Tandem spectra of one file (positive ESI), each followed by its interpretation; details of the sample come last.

{"spectrum": "S1", "pepmass": 464.3175, "charge": "1+", "msms": [[75.027,1.00,"C3H7S+"],[81.070,0.10,"C6H9+"],[92.053,0.33,"C3H10NS+"],[95.086,0.15,"C7H11+"],[107.086,0.09,"C8H11+"],[109.101,0.15,"C8H13+"],[121.101,0.10,"C9H13+"],[145.101,0.09,"C11H13+"],[149.096,0.52,"C10H13O+"],[150.099,0.10],[159.117,0.09,"C12H15+"],[175.112,0.09,"C12H15O+"],[189.127,0.28,"C13H17O+"],[337.253,0.10,"C24H33O+"],[411.289,0.13],[416.315,0.10,"C26H42NO3+ (loss of CH4S)"],[446.310,0.15,"C27H44NO2S+ (loss of H2O)"],[464.320,0.41,"C27H46NO3S+ precursor"]]}
Tentative composition C27H46NO3S+. Elutes at 5.5 min.

{"spectrum": "S2", "pepmass": 452.3734, "charge": "1+", "msms": [[81.070,0.13,"C6H9+"],[95.086,0.16,"C7H11+"],[109.101,0.13,"C8H13+"],[119.086,0.10,"C9H11+"],[121.101,0.10,"C9H13+"],[145.101,0.30,"C11H13+"],[159.117,0.12,"C12H15+"],[169.101,0.34,"C13H13+"],[213.164,0.09,"C16H21+"],[251.179,0.47],[253.195,0.09],[273.221,0.06],[299.236,0.13],[363.304,0.22,"C27H39+ (loss of H11NO4)"],[381.315,1.00,"C27H41O+ (loss of H9NO3)"],[382.319,0.17],[399.326,0.51,"C27H43O2+ (loss of 2 H2O + NH3)"],[417.339,0.28]]}
Ion C27H50NO4+, likely [M+NH4]+ of C27H46O4; structure open. Elutes at 5.6 min.
Possible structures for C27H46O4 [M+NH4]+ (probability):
  CC(CO)CCCC(C)C1CCC2C3C(O)C=C4CC(O)CCC4(C)C3CC(O)C12C (8%)
  5-Cholestene-3beta,7alpha,12alpha,25-tetrol, CC(CCCC(C)(C)O)C1CCC2C3C(O)C=C4CC(O)CCC4(C)C3CC(O)C12C (5%)
  none of these (87%)

{"spectrum": "S3", "pepmass": 486.3211, "charge": "1+", "msms": [[81.070,0.12,"C6H9+"],[95.086,0.12,"C7H11+"],[107.085,0.07,"C8H11+"],[109.101,0.07,"C8H13+"],[114.055,0.04,"C5H8NO2+"],[119.085,0.06,"C9H11+"],[121.101,0.08,"C9H13+"],[135.116,0.13,"C10H15+"],[145.101,0.06,"C11H13+"],[147.117,0.07,"C11H15+"],[159.117,0.07,"C12H15+"],[173.133,0.07,"C13H17+"],[175.149,0.05],[192.102,0.18,"C11H14NO2+"],[204.102,0.17,"C12H14NO2+"],[450.301,0.15,"C29H40NO3+ (loss of 2 H2O)"],[468.311,1.00,"C29H42NO4+ (loss of H2O)"],[469.317,0.15]]}
Composition C29H44NO5+; not identified further. Elutes at 5.6 min.

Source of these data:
Organism: Rattus norvegicus
Instrument: maXis
Preparation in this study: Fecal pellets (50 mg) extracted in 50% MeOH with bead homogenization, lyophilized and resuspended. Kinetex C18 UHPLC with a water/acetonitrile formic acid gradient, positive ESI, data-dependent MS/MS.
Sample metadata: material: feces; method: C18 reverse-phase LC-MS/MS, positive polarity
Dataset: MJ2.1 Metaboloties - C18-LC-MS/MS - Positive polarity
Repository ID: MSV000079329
